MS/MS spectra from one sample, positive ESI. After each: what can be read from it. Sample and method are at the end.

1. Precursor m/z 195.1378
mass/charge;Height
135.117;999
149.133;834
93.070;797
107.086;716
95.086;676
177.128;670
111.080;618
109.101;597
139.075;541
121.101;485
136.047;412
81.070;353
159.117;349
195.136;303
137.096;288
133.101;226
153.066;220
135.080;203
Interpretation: Ion formula C12H19O2+; adduct and structure open. Estimated probability 1.00. Retention 175 s.
Peak formulas, by exact mass: 195.136 precursor; 177.128 C12H17O+; 159.117 C12H15+; 149.133 C11H17+; 139.075 C8H11O2+; 137.096 C9H13O+; 135.117 C10H15+; 135.080 C9H11O+; 133.101 C10H13+; 121.101 C9H13+; 111.080 C7H11O+; 109.101 C8H13+; 107.086 C8H11+; 95.086 C7H11+; 93.070 C7H9+; 81.070 C6H9+

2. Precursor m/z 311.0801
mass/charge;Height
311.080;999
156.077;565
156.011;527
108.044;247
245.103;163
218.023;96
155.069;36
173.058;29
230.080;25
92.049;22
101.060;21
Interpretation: Sulfadimethoxine, C12H14N4O4S, [M+H]+, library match (level 2). SMILES COc1cc(NS(=O)(=O)c2ccc(N)cc2)nc(OC)n1. Class: Benzenoids / Benzene and substituted derivatives. Retention 179 s.
Peak formulas, by exact mass: 311.080 precursor; 245.103 C12H13N4O2+; 218.023 C6H8N3O4S+; 156.077 C6H10N3O2+; 156.011 C6H6NO2S+; 108.044 C6H6NO+; 92.049 C6H6N+

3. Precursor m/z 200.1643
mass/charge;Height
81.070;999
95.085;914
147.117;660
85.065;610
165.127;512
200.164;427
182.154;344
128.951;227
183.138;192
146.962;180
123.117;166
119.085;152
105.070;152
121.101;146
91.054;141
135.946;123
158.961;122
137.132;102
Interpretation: Ion formula C11H22NO2+; adduct and structure open. Estimated probability 0.96. Retention 184 s.
Peak formulas, by exact mass: 200.164 precursor; 183.138 C11H19O2+; 182.154 C11H20NO+; 165.127 C11H17O+; 147.117 C11H15+; 137.132 C10H17+; 123.117 C9H15+; 121.101 C9H13+; 119.085 C9H11+; 105.070 C8H9+; 95.085 C7H11+; 91.054 C7H7+; 85.065 C5H9O+; 81.070 C6H9+

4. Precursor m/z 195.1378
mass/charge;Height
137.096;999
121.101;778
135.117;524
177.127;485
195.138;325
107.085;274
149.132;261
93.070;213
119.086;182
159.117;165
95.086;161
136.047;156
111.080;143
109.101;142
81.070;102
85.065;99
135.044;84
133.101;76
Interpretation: Ion formula C12H19O2+; adduct and structure open. Estimated probability 1.00. Retention 186 s.
Peak formulas, by exact mass: 195.138 precursor; 177.127 C12H17O+; 159.117 C12H15+; 149.132 C11H17+; 137.096 C9H13O+; 135.117 C10H15+; 133.101 C10H13+; 121.101 C9H13+; 119.086 C9H11+; 111.080 C7H11O+; 109.101 C8H13+; 107.085 C8H11+; 95.086 C7H11+; 93.070 C7H9+; 85.065 C5H9O+; 81.070 C6H9+

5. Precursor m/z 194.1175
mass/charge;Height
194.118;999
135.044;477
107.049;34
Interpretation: Ion formula C11H16NO2+; adduct and structure open. Estimated probability 0.99. Retention 204 s.
Peak formulas, by exact mass: 194.118 precursor; 135.044 C8H7O2+; 107.049 C7H7O+

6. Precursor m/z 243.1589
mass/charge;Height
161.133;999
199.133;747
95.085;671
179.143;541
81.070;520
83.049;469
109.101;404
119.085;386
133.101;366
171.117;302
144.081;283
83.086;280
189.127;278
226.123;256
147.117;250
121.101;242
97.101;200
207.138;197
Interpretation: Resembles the [M+H]+ spectrum of Dodecanedioic acid (O=C(O)CCCCCCCCCCC(=O)O, m/z 231.1591); the precursor differs by +C. Formula C13H22O4, [M+H]+. The formula is firmer than the structure. Retention 214 s.
Peak formulas, by exact mass: 207.138 C13H19O2+; 189.127 C13H17O+; 179.143 C12H19O+; 171.117 C13H15+; 161.133 C12H17+; 147.117 C11H15+; 133.101 C10H13+; 121.101 C9H13+; 119.085 C9H11+; 109.101 C8H13+; 97.101 C7H13+; 95.085 C7H11+; 83.086 C6H11+; 83.049 C5H7O+; 81.070 C6H9+

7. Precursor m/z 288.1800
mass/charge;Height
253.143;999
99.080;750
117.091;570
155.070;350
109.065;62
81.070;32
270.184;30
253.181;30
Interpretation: Ion C14H26NO5+, likely [M+NH4]+ of C14H22O5; structure open. Estimated probability 0.99. Retention 225 s.
Peak formulas, by exact mass: 253.143 C14H21O4+; 155.070 C8H11O3+; 117.091 C6H13O2+; 109.065 C7H9O+; 99.080 C6H11O+

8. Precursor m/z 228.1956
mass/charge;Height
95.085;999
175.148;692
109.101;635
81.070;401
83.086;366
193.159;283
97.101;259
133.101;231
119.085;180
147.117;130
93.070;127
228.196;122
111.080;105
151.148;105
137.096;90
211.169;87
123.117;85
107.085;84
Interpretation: Ion formula C13H26NO2+; adduct and structure open. Class: Fatty Acyls. Estimated probability 1.00. Retention 227 s.
Peak formulas, by exact mass: 228.196 precursor; 211.169 C13H23O2+; 193.159 C13H21O+; 175.148 C13H19+; 151.148 C11H19+; 147.117 C11H15+; 133.101 C10H13+; 123.117 C9H15+; 119.085 C9H11+; 111.080 C7H11O+; 109.101 C8H13+; 107.085 C8H11+; 97.101 C7H13+; 95.085 C7H11+; 93.070 C7H9+; 83.086 C6H11+; 81.070 C6H9+

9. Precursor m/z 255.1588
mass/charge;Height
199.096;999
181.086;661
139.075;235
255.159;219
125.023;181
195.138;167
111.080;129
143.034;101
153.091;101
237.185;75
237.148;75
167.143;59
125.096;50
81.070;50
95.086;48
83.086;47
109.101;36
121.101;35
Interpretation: Ion formula C14H23O4+; adduct and structure open. Estimated probability 0.99. Retention 243 s.
Peak formulas, by exact mass: 255.159 precursor; 237.148 C14H21O3+; 199.096 C10H15O4+; 195.138 C12H19O2+; 181.086 C10H13O3+; 167.143 C11H19O+; 153.091 C9H13O2+; 143.034 C6H7O4+; 139.075 C8H11O2+; 125.096 C8H13O+; 125.023 C6H5O3+; 111.080 C7H11O+; 95.086 C7H11+; 83.086 C6H11+; 81.070 C6H9+

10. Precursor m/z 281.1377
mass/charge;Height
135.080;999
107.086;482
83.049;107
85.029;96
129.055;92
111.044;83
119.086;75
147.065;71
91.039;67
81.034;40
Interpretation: Ion formula C15H21O5+; adduct and structure open. Estimated probability 0.99. Retention 269 s.
Peak formulas, by exact mass: 147.065 C6H11O4+; 135.080 C9H11O+; 129.055 C6H9O3+; 119.086 C9H11+; 111.044 C6H7O2+; 107.086 C8H11+; 91.039 C3H7O3+; 85.029 C4H5O2+; 83.049 C5H7O+; 81.034 C5H5O+
Ranked candidates for C15H22O6 [M+H-H2O]+: Cc1ccc(C2OC(CO)C(O)C(C(O)CO)O2)cc1C 9%; Cc1ccc(C2OCC(O)C(C(O)C(O)CO)O2)c(C)c1 5%; not listed 86%

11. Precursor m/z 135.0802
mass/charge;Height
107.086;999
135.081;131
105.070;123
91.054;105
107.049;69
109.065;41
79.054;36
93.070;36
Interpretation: Ion formula C9H11O+; adduct and structure open. Class: Benzene and substituted derivatives. Estimated probability 1.00. Retention 274 s.
Peak formulas, by exact mass: 135.081 precursor; 109.065 C7H9O+; 107.086 C8H11+; 107.049 C7H7O+; 105.070 C8H9+; 91.054 C7H7+

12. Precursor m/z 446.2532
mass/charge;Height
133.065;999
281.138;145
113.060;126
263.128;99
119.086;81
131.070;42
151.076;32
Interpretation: Ion C25H36NO6+, likely [M+NH4]+ of C25H32O6; structure open. Estimated probability 0.92. Retention 286 s.
Peak formulas, by exact mass: 281.138 C15H21O5+; 263.128 C15H19O4+; 133.065 C9H9O+; 131.070 C6H11O3+; 119.086 C9H11+; 113.060 C6H9O2+
Ranked candidates for C25H32O6 [M+NH4]+: Cc1ccc(C2OC3COC(c4ccc(C(C)C)cc4)OC3C(C(O)CO)O2)cc1C 18%; Cc1ccc(C2OCC3OC(c4ccc(C(C)C)cc4)OC(C(O)CO)C3O2)cc1C 10%; Cc1ccc(C2OC(C(O)CO)C3OC(c4ccc(C)c(C)c4)OC(C)C3O2)cc1C 5%; not listed 67%

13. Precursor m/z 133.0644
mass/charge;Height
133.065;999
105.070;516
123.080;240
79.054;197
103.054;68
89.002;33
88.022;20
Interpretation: Ion formula C9H9O+; adduct and structure open. Class: Benzene and substituted derivatives. Possibly formed in the source. Estimated probability 1.00. Retention 297 s.
Peak formulas, by exact mass: 133.065 precursor; 105.070 C8H9+; 103.054 C8H7+; 79.054 C6H7+

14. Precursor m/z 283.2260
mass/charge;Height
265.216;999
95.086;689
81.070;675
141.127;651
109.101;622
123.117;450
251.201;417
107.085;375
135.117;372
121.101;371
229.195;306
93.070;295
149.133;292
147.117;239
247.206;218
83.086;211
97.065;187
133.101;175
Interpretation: Ion formula C17H31O3+; adduct and structure open. Estimated probability 0.96. Retention 301 s.
Peak formulas, by exact mass: 265.216 C17H29O2+; 251.201 C16H27O2+; 247.206 C17H27O+; 229.195 C17H25+; 149.133 C11H17+; 147.117 C11H15+; 141.127 C9H17O+; 135.117 C10H15+; 133.101 C10H13+; 123.117 C9H15+; 121.101 C9H13+; 109.101 C8H13+; 107.085 C8H11+; 97.065 C6H9O+; 95.086 C7H11+; 93.070 C7H9+; 83.086 C6H11+; 81.070 C6H9+

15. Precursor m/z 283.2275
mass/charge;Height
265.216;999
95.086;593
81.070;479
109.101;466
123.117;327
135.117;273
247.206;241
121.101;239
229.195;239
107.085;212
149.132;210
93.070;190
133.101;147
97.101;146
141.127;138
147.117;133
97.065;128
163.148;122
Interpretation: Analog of FA 18:2;O; mass difference -14.0157, -CH2. That gives C17H30O3 ([M+H]+). Likely change: one CH2 fewer (demethylated form or lower homolog). The link is tentative. Retention 303 s.
Peak formulas, by exact mass: 265.216 C17H29O2+; 247.206 C17H27O+; 229.195 C17H25+; 163.148 C12H19+; 149.132 C11H17+; 147.117 C11H15+; 135.117 C10H15+; 133.101 C10H13+; 123.117 C9H15+; 121.101 C9H13+; 109.101 C8H13+; 107.085 C8H11+; 97.101 C7H13+; 97.065 C6H9O+; 95.086 C7H11+; 93.070 C7H9+; 81.070 C6H9+

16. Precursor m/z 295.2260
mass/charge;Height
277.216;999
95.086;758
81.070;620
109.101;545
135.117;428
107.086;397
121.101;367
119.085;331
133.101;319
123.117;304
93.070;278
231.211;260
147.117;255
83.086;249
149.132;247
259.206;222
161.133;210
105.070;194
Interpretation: Ion formula C18H31O3+; adduct and structure open. Estimated probability 1.00. Retention 304 s.
Peak formulas, by exact mass: 277.216 C18H29O2+; 259.206 C18H27O+; 231.211 C17H27+; 161.133 C12H17+; 149.132 C11H17+; 147.117 C11H15+; 135.117 C10H15+; 133.101 C10H13+; 123.117 C9H15+; 121.101 C9H13+; 119.085 C9H11+; 109.101 C8H13+; 107.086 C8H11+; 105.070 C8H9+; 95.086 C7H11+; 93.070 C7H9+; 83.086 C6H11+; 81.070 C6H9+

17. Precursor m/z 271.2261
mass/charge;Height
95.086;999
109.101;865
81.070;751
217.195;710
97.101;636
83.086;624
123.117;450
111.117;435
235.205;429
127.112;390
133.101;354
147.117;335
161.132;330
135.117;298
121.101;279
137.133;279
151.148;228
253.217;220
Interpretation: Level 3: related to the [M+H]+ ion of 12-Hydroxy lauric acid, O=C(O)CCCCCCCCCCCO, with +C4H6 (+54.0470 Da). Ion C16H31O3+, neutral C16H30O3. The scaffold is a hypothesis. Retention 316 s.
Peak formulas, by exact mass: 253.217 C16H29O2+; 235.205 C16H27O+; 217.195 C16H25+; 151.148 C11H19+; 147.117 C11H15+; 137.133 C10H17+; 135.117 C10H15+; 133.101 C10H13+; 127.112 C8H15O+; 123.117 C9H15+; 121.101 C9H13+; 111.117 C8H15+; 109.101 C8H13+; 97.101 C7H13+; 95.086 C7H11+; 83.086 C6H11+; 81.070 C6H9+

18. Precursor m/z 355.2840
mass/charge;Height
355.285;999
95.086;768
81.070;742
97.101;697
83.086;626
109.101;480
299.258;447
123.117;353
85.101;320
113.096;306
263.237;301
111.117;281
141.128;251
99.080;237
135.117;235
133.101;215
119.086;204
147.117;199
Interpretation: Ion formula C21H39O4+; adduct and structure open. Estimated probability 1.00. Retention 321 s.
Peak formulas, by exact mass: 355.285 precursor; 299.258 C18H35O3+; 263.237 C18H31O+; 147.117 C11H15+; 141.128 C9H17O+; 135.117 C10H15+; 133.101 C10H13+; 123.117 C9H15+; 119.086 C9H11+; 113.096 C7H13O+; 111.117 C8H15+; 109.101 C8H13+; 99.080 C6H11O+; 97.101 C7H13+; 95.086 C7H11+; 85.101 C6H13+; 83.086 C6H11+; 81.070 C6H9+

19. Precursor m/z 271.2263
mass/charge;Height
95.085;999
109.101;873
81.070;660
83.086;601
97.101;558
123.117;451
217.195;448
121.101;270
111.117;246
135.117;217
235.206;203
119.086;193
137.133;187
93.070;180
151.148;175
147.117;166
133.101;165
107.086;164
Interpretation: Ion C16H31O3+, likely [M+H]+ of C16H30O3; structure open. Estimated probability 0.91. Retention 324 s.
Peak formulas, by exact mass: 235.206 C16H27O+; 217.195 C16H25+; 151.148 C11H19+; 147.117 C11H15+; 137.133 C10H17+; 135.117 C10H15+; 133.101 C10H13+; 123.117 C9H15+; 121.101 C9H13+; 119.086 C9H11+; 111.117 C8H15+; 109.101 C8H13+; 107.086 C8H11+; 97.101 C7H13+; 95.085 C7H11+; 93.070 C7H9+; 83.086 C6H11+; 81.070 C6H9+

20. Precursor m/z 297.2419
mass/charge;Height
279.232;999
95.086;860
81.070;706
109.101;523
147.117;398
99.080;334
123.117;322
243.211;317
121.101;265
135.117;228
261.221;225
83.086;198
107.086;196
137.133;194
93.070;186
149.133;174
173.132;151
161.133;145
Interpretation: Ion formula C18H33O3+; adduct and structure open. Estimated probability 1.00. Retention 326 s.
Peak formulas, by exact mass: 279.232 C18H31O2+; 261.221 C18H29O+; 243.211 C18H27+; 161.133 C12H17+; 149.133 C11H17+; 147.117 C11H15+; 137.133 C10H17+; 135.117 C10H15+; 123.117 C9H15+; 121.101 C9H13+; 109.101 C8H13+; 107.086 C8H11+; 99.080 C6H11O+; 95.086 C7H11+; 93.070 C7H9+; 83.086 C6H11+; 81.070 C6H9+

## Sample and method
Sample origin: Homo sapiens
Acquired on: Q Exactive
Method: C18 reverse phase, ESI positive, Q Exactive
Material: tooth powder
Extract: methanol-water (1:1)
Clinical group: no disease reported
Dataset: phase2 1000 teeth
MassIVE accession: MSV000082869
